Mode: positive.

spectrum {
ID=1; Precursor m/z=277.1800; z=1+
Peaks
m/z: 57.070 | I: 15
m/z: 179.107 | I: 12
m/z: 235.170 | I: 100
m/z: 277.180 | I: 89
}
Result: Composition C17H25O3+; not identified further. (p = 0.99). Observed at 5.1 min.
Annotated peaks: 277.180: precursor; 235.170: C15H23O2+; 179.107: C11H15O2+; 57.070: C4H9+

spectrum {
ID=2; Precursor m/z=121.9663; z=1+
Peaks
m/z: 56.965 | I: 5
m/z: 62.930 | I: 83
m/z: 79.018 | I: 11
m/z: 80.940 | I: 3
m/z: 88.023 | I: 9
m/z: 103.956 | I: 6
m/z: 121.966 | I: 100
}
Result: No confident match or formula. Observed at 8.6 min.

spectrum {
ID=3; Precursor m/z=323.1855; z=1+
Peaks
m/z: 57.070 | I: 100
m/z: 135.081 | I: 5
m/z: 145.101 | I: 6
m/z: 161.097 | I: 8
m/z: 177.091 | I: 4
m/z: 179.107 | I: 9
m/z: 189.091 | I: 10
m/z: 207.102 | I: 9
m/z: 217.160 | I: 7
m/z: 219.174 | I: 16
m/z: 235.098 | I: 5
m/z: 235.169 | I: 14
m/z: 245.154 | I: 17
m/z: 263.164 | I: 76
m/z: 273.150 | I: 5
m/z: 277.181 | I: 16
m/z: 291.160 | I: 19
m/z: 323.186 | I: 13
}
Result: Ion C18H27O5+, likely [M+H]+ of C18H26O5; structure open. (p = 0.92). Observed at 5.3 min.
Annotated peaks: 323.186: precursor; 291.160: C17H23O4+; 277.181: C17H25O3+; 273.150: C17H21O3+; 263.164: C16H23O3+; 245.154: C16H21O2+; 235.169: C15H23O2+; 235.098: C13H15O4+; 219.174: C15H23O+; 217.160: C15H21O+; 207.102: C12H15O3+; 189.091: C12H13O2+; 179.107: C11H15O2+; 177.091: C11H13O2+; 161.097: C11H13O+; 145.101: C11H13+; 135.081: C9H11O+; 57.070: C4H9+

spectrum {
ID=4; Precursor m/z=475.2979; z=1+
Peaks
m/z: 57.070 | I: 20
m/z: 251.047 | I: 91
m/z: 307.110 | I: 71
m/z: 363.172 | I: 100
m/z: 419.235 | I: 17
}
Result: Ion C28H44O4P+, likely [M+H]+ of C28H43O4P; structure open. (p = 0.98). Observed at 7.8 min.
Annotated peaks: 419.235: C24H36O4P+; 363.172: C20H28O4P+; 307.110: C16H20O4P+; 251.047: C12H12O4P+; 57.070: C4H9+
Candidates for C28H43O4P [M+H]+, with the chance of each: bis(2,4-ditert-butylphenyl) hydrogen phosphate, CC(C)(C)c1ccc(OP(=O)(O)Oc2ccc(C(C)(C)C)cc2C(C)(C)C)c(C(C)(C)C)c1, p=42%; something else, p=58%

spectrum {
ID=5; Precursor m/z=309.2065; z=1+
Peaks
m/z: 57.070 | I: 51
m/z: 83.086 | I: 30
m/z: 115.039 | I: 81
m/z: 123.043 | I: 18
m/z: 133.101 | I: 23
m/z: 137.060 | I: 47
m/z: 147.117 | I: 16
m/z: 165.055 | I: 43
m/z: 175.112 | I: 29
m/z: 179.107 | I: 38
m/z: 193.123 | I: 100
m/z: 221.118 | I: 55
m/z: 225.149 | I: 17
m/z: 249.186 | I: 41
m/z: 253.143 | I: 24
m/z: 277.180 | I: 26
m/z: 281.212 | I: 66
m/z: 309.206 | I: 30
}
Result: Composition C18H29O4+; not identified further. (p = 1.00). Observed at 5.7 min.
Annotated peaks: 309.206: precursor; 281.212: C17H29O3+; 277.180: C17H25O3+; 253.143: C14H21O4+; 249.186: C16H25O2+; 225.149: C13H21O3+; 221.118: C13H17O3+; 193.123: C12H17O2+; 179.107: C11H15O2+; 175.112: C12H15O+; 165.055: C9H9O3+; 147.117: C11H15+; 137.060: C8H9O2+; 133.101: C10H13+; 115.039: C5H7O3+; 83.086: C6H11+; 57.070: C4H9+

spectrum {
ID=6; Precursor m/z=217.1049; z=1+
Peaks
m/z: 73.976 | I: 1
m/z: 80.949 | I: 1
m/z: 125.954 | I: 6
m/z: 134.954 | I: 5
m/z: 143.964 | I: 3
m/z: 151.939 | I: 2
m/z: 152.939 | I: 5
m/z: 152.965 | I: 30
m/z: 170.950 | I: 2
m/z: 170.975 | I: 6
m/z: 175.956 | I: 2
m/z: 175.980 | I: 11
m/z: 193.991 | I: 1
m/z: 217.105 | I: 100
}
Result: Unassigned. Observed at 6.9 min.

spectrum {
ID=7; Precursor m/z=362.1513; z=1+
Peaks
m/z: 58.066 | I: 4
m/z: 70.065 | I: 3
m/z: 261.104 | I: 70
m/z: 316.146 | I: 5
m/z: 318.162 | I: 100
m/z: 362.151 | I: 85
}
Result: Best structure, with high confidence: Levofloxacin, CC1COc2c(N3CCN(C)CC3)c(F)cc3c(=O)c(C(=O)O)cn1c23 (C18H20FN3O4, [M+H]+). Likely class: Quinolines and derivatives. (p = 0.91). Observed at 2.4 min.
Annotated peaks: 362.151: precursor; 318.162: C17H21FN3O2+; 316.146: C17H19FN3O2+; 261.104: C14H14FN2O2+; 58.066: C3H8N+
Candidates for C18H20FN3O4 [M+H]+, with the chance of each: Levofloxacin, CC1COc2c(N3CCN(C)CC3)c(F)cc3c(=O)c(C(=O)O)cn1c23, p=91%; something else, p=9%

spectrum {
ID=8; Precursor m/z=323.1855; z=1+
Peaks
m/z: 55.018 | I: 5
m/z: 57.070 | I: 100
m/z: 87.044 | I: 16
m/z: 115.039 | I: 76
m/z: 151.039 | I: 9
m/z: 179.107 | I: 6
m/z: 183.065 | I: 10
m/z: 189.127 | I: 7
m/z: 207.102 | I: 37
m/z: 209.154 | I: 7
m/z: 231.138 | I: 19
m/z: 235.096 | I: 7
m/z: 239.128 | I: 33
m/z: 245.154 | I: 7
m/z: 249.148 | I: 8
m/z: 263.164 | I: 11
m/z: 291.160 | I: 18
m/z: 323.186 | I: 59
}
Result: Ion C18H27O5+, likely [M+H]+ of C18H26O5; structure open. (p = 0.93). Observed at 6.4 min.
Annotated peaks: 323.186: precursor; 291.160: C17H23O4+; 263.164: C16H23O3+; 249.148: C15H21O3+; 245.154: C16H21O2+; 239.128: C13H19O4+; 231.138: C15H19O2+; 209.154: C13H21O2+; 207.102: C12H15O3+; 189.127: C13H17O+; 183.065: C9H11O4+; 179.107: C11H15O2+; 151.039: C8H7O3+; 115.039: C5H7O3+; 87.044: C4H7O2+; 57.070: C4H9+; 55.018: C3H3O+

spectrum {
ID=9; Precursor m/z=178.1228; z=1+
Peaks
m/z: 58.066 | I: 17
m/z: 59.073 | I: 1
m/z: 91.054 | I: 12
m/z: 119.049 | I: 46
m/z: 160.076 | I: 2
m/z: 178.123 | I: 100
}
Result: Composition C11H16NO+; not identified further. Likely class: Benzene and substituted derivatives. (p = 1.00). Observed at 0.3 min.
Annotated peaks: 178.123: precursor; 119.049: C8H7O+; 91.054: C7H7+; 58.066: C3H8N+
Candidates for C11H16NO [M]+, with the chance of each: (3-formylphenyl)methyl-trimethylazanium, C[N+](C)(C)Cc1cccc(C=O)c1, p=34%; (2-formylphenyl)methyl-trimethylazanium, C[N+](C)(C)Cc1ccccc1C=O, p=27%; trimethyl(phenacyl)azanium, C[N+](C)(C)CC(=O)c1ccccc1, p=16%; (4-formylphenyl)methyl-trimethylazanium, C[N+](C)(C)Cc1ccc(C=O)cc1, p=4%; something else, p=19%

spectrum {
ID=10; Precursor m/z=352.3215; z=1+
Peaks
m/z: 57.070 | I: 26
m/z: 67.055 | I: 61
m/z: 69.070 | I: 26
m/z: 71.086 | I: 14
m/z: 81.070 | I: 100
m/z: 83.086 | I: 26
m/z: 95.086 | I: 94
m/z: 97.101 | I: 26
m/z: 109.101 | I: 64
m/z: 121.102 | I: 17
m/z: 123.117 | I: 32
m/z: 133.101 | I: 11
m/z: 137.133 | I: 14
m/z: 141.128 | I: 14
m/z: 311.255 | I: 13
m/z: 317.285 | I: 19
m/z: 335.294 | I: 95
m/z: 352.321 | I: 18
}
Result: Ion C22H42NO2+, likely [M+NH4]+ of C22H38O2; structure open. Likely class: Fatty Acyls. (p = 0.91). Observed at 7.1 min.
Annotated peaks: 352.321: precursor; 335.294: C22H39O2+; 317.285: C22H37O+; 141.128: C9H17O+; 137.133: C10H17+; 133.101: C10H13+; 123.117: C9H15+; 121.102: C9H13+; 109.101: C8H13+; 97.101: C7H13+; 95.086: C7H11+; 83.086: C6H11+; 81.070: C6H9+; 71.086: C5H11+; 69.070: C5H9+; 67.055: C5H7+; 57.070: C4H9+

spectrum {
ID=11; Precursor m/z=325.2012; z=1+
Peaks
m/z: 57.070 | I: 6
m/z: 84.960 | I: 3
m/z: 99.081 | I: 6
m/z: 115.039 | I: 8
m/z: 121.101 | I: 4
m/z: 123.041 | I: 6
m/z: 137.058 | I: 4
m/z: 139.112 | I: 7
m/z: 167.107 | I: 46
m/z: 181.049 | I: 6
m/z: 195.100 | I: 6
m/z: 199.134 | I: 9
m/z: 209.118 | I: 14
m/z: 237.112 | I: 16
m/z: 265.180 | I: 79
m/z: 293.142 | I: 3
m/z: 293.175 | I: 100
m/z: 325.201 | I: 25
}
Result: Ion C18H29O5+, likely [M+H]+ of C18H28O5; structure open. (p = 0.92). Observed at 5.4 min.
Annotated peaks: 325.201: precursor; 293.175: C17H25O4+; 265.180: C16H25O3+; 237.112: C13H17O4+; 209.118: C12H17O3+; 199.134: C11H19O3+; 181.049: C9H9O4+; 167.107: C10H15O2+; 139.112: C9H15O+; 121.101: C9H13+; 115.039: C5H7O3+; 99.081: C6H11O+; 57.070: C4H9+

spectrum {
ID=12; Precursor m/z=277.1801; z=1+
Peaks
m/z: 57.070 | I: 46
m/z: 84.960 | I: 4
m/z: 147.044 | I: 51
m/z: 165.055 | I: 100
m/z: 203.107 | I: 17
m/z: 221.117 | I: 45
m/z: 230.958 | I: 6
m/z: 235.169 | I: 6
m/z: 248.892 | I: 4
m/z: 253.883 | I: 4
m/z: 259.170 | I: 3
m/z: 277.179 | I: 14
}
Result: Composition C17H25O3+; not identified further. Likely class: Cinnamic acids and derivatives. (p = 1.00). Observed at 5.9 min.
Annotated peaks: 277.179: precursor; 235.169: C15H23O2+; 221.117: C13H17O3+; 203.107: C13H15O2+; 165.055: C9H9O3+; 147.044: C9H7O2+; 57.070: C4H9+

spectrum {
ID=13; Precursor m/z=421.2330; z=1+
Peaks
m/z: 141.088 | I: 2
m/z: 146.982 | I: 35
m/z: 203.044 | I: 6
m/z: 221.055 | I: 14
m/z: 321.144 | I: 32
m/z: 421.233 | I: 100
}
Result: Ion C18H39NaO7P+, likely [M+Na]+ of C18H39O7P; structure open. Likely class: Organic phosphoric acids and derivatives. (p = 1.00). Observed at 6.4 min.
Annotated peaks: 421.233: precursor; 321.144: C12H27NaO6P+; 221.055: C6H15NaO5P+; 203.044: C6H13NaO4P+; 146.982: C2H5NaO4P+; 141.088: C6H14NaO2+
Candidates for C18H39O7P [M+Na]+, with the chance of each: Tri(butoxyethyl)phosphate, CCCCOCCOP(=O)(OCCOCCCC)OCCOCCCC, p=17%; something else, p=83%

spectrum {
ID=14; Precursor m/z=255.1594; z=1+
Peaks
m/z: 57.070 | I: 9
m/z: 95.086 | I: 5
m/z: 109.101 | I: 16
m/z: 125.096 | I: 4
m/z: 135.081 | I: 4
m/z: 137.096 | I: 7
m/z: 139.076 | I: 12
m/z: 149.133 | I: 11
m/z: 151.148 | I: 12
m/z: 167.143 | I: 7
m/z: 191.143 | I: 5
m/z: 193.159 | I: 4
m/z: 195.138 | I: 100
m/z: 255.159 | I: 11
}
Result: Composition C14H23O4+; not identified further. (p = 0.99). Observed at 4.8 min.
Annotated peaks: 255.159: precursor; 195.138: C12H19O2+; 191.143: C13H19O+; 167.143: C11H19O+; 151.148: C11H19+; 149.133: C11H17+; 139.076: C8H11O2+; 137.096: C9H13O+; 135.081: C9H11O+; 109.101: C8H13+; 95.086: C7H11+; 57.070: C4H9+

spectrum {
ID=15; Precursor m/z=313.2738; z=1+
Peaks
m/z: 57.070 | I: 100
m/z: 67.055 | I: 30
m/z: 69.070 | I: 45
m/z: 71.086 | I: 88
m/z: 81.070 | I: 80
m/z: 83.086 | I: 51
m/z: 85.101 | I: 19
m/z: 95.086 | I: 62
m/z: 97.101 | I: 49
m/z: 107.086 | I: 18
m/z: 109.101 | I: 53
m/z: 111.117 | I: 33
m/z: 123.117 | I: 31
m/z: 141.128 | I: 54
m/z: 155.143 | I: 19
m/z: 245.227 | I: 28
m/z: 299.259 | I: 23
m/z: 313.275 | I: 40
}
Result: Composition C19H37O3+; not identified further. Likely class: Fatty Acyls. (p = 1.00). Observed at 7.7 min.
Annotated peaks: 313.275: precursor; 299.259: C18H35O3+; 245.227: C18H29+; 155.143: C10H19O+; 141.128: C9H17O+; 123.117: C9H15+; 111.117: C8H15+; 109.101: C8H13+; 107.086: C8H11+; 97.101: C7H13+; 95.086: C7H11+; 85.101: C6H13+; 83.086: C6H11+; 81.070: C6H9+; 71.086: C5H11+; 69.070: C5H9+; 67.055: C5H7+; 57.070: C4H9+

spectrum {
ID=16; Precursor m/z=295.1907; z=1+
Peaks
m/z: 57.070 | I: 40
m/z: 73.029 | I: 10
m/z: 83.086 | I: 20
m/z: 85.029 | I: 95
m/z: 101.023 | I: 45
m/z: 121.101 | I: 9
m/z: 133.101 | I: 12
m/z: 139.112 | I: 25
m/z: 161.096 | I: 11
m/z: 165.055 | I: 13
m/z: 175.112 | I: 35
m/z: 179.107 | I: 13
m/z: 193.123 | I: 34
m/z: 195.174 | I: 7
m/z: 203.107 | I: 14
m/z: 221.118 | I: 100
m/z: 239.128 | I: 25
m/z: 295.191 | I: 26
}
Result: Ion C17H27O4+, likely [M+H]+ of C17H26O4; structure open. (p = 0.88). Observed at 5.4 min.
Annotated peaks: 295.191: precursor; 239.128: C13H19O4+; 221.118: C13H17O3+; 195.174: C13H23O+; 193.123: C12H17O2+; 179.107: C11H15O2+; 175.112: C12H15O+; 165.055: C9H9O3+; 161.096: C11H13O+; 139.112: C9H15O+; 133.101: C10H13+; 121.101: C9H13+; 101.023: C4H5O3+; 85.029: C4H5O2+; 83.086: C6H11+; 73.029: C3H5O2+; 57.070: C4H9+

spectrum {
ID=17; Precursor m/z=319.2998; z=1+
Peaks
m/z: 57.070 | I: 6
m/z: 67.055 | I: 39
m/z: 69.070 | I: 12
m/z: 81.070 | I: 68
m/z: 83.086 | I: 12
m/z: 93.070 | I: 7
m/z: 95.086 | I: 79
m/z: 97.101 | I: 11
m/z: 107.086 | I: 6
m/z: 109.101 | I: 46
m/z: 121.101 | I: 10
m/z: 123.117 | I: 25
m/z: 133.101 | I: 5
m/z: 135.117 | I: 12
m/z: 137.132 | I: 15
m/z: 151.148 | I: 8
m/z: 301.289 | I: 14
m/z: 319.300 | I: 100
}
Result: Composition C22H39O+; not identified further. Likely class: Fatty Acyls. (p = 1.00). Observed at 7.9 min.
Annotated peaks: 319.300: precursor; 301.289: C22H37+; 151.148: C11H19+; 137.132: C10H17+; 135.117: C10H15+; 133.101: C10H13+; 123.117: C9H15+; 121.101: C9H13+; 109.101: C8H13+; 107.086: C8H11+; 97.101: C7H13+; 95.086: C7H11+; 93.070: C7H9+; 83.086: C6H11+; 81.070: C6H9+; 69.070: C5H9+; 67.055: C5H7+; 57.070: C4H9+

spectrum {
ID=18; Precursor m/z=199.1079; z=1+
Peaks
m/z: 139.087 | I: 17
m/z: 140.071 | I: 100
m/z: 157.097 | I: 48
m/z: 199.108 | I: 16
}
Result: Ion C9H15N2O3+, likely [M+H]+ of C9H14N2O3; structure open. (p = 0.85). Observed at 0.5 min.
Annotated peaks: 199.108: precursor; 157.097: C7H13N2O2+; 140.071: C7H10NO2+; 139.087: C7H11N2O+

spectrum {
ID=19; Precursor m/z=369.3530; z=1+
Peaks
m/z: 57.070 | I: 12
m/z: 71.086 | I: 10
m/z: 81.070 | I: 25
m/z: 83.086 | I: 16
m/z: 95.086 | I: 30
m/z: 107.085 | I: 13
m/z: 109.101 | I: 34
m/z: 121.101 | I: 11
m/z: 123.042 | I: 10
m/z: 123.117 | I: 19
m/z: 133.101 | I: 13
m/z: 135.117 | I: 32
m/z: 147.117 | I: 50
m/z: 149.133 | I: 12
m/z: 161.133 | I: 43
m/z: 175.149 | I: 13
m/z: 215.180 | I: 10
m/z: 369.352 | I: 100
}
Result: Composition C27H45+; not identified further. Likely class: Steroids and steroid derivatives. (p = 1.00). Observed at 9.1 min.
Annotated peaks: 369.352: precursor; 215.180: C16H23+; 175.149: C13H19+; 161.133: C12H17+; 149.133: C11H17+; 147.117: C11H15+; 135.117: C10H15+; 133.101: C10H13+; 123.117: C9H15+; 121.101: C9H13+; 109.101: C8H13+; 107.085: C8H11+; 95.086: C7H11+; 83.086: C6H11+; 81.070: C6H9+; 71.086: C5H11+; 57.070: C4H9+

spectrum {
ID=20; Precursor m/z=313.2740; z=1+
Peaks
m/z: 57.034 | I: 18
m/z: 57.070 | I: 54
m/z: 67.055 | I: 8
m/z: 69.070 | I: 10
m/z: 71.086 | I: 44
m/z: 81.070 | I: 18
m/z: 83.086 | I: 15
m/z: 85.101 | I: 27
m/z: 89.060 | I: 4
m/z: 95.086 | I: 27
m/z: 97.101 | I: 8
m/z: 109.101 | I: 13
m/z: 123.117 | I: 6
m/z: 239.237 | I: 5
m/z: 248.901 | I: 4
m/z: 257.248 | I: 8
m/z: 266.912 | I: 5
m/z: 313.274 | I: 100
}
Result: Composition C19H37O3+; not identified further. Likely class: Glycerolipids. (p = 1.00). Observed at 7.2 min.
Annotated peaks: 313.274: precursor; 257.248: C16H33O2+; 239.237: C16H31O+; 123.117: C9H15+; 109.101: C8H13+; 97.101: C7H13+; 95.086: C7H11+; 85.101: C6H13+; 83.086: C6H11+; 81.070: C6H9+; 71.086: C5H11+; 69.070: C5H9+; 67.055: C5H7+; 57.070: C4H9+; 57.034: C3H5O+

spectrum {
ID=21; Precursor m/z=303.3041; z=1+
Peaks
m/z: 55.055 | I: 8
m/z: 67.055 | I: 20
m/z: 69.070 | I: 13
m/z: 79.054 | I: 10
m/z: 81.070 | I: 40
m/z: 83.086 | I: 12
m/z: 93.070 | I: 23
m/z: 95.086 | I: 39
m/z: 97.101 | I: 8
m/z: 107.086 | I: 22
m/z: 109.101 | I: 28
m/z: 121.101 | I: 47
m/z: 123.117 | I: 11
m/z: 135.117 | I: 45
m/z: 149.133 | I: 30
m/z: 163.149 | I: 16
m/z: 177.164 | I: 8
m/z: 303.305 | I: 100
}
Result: Composition C22H39+; not identified further. Possibly formed in the source. (p = 0.98). Observed at 8.3 min.
Annotated peaks: 303.305: precursor; 177.164: C13H21+; 163.149: C12H19+; 149.133: C11H17+; 135.117: C10H15+; 123.117: C9H15+; 121.101: C9H13+; 109.101: C8H13+; 107.086: C8H11+; 97.101: C7H13+; 95.086: C7H11+; 93.070: C7H9+; 83.086: C6H11+; 81.070: C6H9+; 79.054: C6H7+; 69.070: C5H9+; 67.055: C5H7+; 55.055: C4H7+

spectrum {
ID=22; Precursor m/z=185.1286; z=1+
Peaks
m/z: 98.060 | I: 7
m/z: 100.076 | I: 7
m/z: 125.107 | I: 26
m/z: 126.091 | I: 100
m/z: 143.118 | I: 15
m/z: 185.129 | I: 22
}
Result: Composition C9H17N2O2+; not identified further. Likely class: Pyrrolidines. (p = 1.00). Observed at 0.6 min.
Annotated peaks: 185.129: precursor; 143.118: C7H15N2O+; 126.091: C7H12NO+; 125.107: C7H13N2+; 100.076: C5H10NO+; 98.060: C5H8NO+

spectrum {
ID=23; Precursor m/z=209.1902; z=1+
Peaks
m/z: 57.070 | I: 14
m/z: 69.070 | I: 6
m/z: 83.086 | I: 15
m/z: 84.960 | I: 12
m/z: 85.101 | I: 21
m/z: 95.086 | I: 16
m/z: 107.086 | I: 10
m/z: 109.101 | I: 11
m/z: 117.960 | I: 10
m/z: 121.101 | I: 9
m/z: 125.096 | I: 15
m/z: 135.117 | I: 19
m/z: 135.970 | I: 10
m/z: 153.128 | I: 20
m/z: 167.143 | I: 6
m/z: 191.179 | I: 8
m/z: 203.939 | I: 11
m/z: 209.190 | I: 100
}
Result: Composition C14H25O+; not identified further. (p = 1.00). Observed at 5.3 min.
Annotated peaks: 209.190: precursor; 191.179: C14H23+; 167.143: C11H19O+; 153.128: C10H17O+; 135.117: C10H15+; 125.096: C8H13O+; 121.101: C9H13+; 109.101: C8H13+; 107.086: C8H11+; 95.086: C7H11+; 85.101: C6H13+; 83.086: C6H11+; 69.070: C5H9+; 57.070: C4H9+

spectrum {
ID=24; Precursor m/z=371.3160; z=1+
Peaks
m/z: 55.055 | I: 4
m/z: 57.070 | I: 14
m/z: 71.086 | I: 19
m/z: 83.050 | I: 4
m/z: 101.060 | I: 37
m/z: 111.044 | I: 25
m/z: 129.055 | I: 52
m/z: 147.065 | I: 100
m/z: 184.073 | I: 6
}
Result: Neutral formula C22H42O4 ([M+H]+); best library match Di(2-ethylhexyl) adipate, SMILES CCCCC(CC)COC(=O)CCCCC(=O)OCC(CC)CCCC. Class: Fatty Acyls. Observed at 8.5 min.
Annotated peaks: 147.065: C6H11O4+; 129.055: C6H9O3+; 111.044: C6H7O2+; 101.060: C5H9O2+; 71.086: C5H11+; 57.070: C4H9+; 55.055: C4H7+

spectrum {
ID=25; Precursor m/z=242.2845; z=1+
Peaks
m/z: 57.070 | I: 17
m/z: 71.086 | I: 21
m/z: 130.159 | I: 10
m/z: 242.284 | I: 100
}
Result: Composition C16H36N+; not identified further. (p = 1.00). Observed at 5.2 min.
Annotated peaks: 242.284: precursor; 130.159: C8H20N+; 71.086: C5H11+; 57.070: C4H9+

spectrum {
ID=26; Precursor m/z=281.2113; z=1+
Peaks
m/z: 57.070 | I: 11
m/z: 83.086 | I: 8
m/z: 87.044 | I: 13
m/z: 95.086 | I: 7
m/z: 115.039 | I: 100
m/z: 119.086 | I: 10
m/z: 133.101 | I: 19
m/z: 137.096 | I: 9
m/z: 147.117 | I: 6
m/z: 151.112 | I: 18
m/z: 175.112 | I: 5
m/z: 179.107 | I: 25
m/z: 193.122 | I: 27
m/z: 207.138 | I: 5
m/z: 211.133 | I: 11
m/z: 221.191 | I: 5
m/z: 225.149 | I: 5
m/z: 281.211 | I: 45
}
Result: Composition C17H29O3+; not identified further. (p = 0.96). Observed at 6.9 min.
Annotated peaks: 281.211: precursor; 225.149: C13H21O3+; 221.191: C15H25O+; 211.133: C12H19O3+; 207.138: C13H19O2+; 193.122: C12H17O2+; 179.107: C11H15O2+; 151.112: C10H15O+; 147.117: C11H15+; 137.096: C9H13O+; 133.101: C10H13+; 119.086: C9H11+; 115.039: C5H7O3+; 95.086: C7H11+; 87.044: C4H7O2+; 83.086: C6H11+; 57.070: C4H9+

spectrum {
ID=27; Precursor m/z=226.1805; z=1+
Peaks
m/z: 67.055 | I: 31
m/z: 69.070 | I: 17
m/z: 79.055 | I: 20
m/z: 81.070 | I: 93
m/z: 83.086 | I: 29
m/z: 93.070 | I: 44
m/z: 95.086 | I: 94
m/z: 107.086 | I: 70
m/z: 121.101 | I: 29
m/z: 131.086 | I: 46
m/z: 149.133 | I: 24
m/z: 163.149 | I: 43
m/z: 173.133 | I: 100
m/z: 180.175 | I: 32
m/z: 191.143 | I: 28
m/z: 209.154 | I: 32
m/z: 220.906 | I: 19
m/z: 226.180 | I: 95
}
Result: Composition C13H24NO2+; not identified further. (p = 1.00). Observed at 7.6 min.
Annotated peaks: 226.180: precursor; 209.154: C13H21O2+; 191.143: C13H19O+; 180.175: C12H22N+; 173.133: C13H17+; 163.149: C12H19+; 149.133: C11H17+; 131.086: C10H11+; 121.101: C9H13+; 107.086: C8H11+; 95.086: C7H11+; 93.070: C7H9+; 83.086: C6H11+; 81.070: C6H9+; 79.055: C6H7+; 69.070: C5H9+; 67.055: C5H7+

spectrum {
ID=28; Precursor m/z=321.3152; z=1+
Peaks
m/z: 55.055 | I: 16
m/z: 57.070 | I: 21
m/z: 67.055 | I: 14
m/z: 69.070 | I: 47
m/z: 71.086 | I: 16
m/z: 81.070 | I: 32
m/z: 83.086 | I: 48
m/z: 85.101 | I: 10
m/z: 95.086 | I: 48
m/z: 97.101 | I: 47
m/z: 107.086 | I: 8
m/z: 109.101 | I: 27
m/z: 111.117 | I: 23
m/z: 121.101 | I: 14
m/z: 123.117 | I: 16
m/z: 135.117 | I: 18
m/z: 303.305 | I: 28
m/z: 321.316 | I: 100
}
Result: Composition C22H41O+; not identified further. Likely class: Fatty Acyls. (p = 1.00). Observed at 8.2 min.
Annotated peaks: 321.316: precursor; 303.305: C22H39+; 135.117: C10H15+; 123.117: C9H15+; 121.101: C9H13+; 111.117: C8H15+; 109.101: C8H13+; 107.086: C8H11+; 97.101: C7H13+; 95.086: C7H11+; 85.101: C6H13+; 83.086: C6H11+; 81.070: C6H9+; 71.086: C5H11+; 69.070: C5H9+; 67.055: C5H7+; 57.070: C4H9+; 55.055: C4H7+

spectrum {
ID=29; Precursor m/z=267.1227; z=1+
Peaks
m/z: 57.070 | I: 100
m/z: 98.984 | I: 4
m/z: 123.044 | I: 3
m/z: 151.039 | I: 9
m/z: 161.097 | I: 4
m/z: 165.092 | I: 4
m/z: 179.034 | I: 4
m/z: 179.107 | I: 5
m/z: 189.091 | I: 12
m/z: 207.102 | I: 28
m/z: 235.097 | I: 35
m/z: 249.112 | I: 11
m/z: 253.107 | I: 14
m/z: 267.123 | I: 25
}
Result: Composition C14H19O5+; not identified further. (p = 0.98). Observed at 6.0 min.
Annotated peaks: 267.123: precursor; 253.107: C13H17O5+; 249.112: C14H17O4+; 235.097: C13H15O4+; 207.102: C12H15O3+; 189.091: C12H13O2+; 179.107: C11H15O2+; 179.034: C9H7O4+; 161.097: C11H13O+; 151.039: C8H7O3+; 57.070: C4H9+

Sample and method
Organism or sample type: Homo sapiens
Mass spectrometer: Q Exactive
Preparation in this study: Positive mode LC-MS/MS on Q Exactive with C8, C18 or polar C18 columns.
Method: positive mode, C8 column, Q Exactive
Project: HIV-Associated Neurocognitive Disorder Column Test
Tags: HIV, plasma, CSF, C18, C18 polar
Accession: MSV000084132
